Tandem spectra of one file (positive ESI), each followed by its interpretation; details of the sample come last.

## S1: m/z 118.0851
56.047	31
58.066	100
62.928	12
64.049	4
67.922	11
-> Ion formula C5H12NO2+; adduct and structure open. Retention 34 s.
Assigned peaks: 58.066 = C3H8N+ loss of C2H4O2

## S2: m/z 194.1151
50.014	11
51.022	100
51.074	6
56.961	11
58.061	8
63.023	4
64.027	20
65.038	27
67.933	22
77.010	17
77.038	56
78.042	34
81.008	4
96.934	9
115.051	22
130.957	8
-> Ion formula C11H16NO2+; adduct and structure open. Retention 37 s.
Assigned peaks: 51.022 = C4H3+; 63.023 = C5H3+; 65.038 = C5H5+; 77.038 = C6H5+

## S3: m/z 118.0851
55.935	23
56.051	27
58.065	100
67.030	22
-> Ion formula C5H12NO2+; adduct and structure open. Retention 42 s.
Assigned peaks: 58.065 = C3H8N+ loss of C2H4O2

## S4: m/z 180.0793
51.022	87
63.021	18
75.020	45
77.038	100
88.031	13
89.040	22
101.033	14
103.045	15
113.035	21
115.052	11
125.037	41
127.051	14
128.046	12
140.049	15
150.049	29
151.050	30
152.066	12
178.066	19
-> C13H10N+; most likely C13H9N as [M+H]+. No structure assigned. Retention 71 s.
Chance of each structure for C13H9N [M+H]+: 0.34 Acridine, c1ccc2nc3ccccc3cc2c1; 0.66 not listed
Assigned peaks: 51.022 = C4H3+; 63.021 = C5H3+; 77.038 = C6H5+; 89.040 = C7H5+ loss of C6H5N; 140.049 = C10H6N+ loss of C3H4

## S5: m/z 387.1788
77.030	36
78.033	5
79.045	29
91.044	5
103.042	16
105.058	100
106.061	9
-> No confident match or formula. Retention 117 s.

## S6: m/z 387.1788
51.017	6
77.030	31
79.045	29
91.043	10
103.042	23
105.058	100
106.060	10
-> Unassigned. Retention 118 s.

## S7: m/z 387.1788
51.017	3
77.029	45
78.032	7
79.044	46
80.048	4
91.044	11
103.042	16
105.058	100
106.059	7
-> No annotation. Retention 119 s.

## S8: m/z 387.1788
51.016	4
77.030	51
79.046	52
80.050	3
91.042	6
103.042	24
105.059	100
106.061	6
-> No annotation. Retention 125 s.

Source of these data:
Organism: Antarctic bacteria
Acquired on: Agilent QTOF
Preparation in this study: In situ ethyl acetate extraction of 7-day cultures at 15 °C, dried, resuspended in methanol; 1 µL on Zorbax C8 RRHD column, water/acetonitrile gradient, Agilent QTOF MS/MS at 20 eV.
Medium: ES
Title: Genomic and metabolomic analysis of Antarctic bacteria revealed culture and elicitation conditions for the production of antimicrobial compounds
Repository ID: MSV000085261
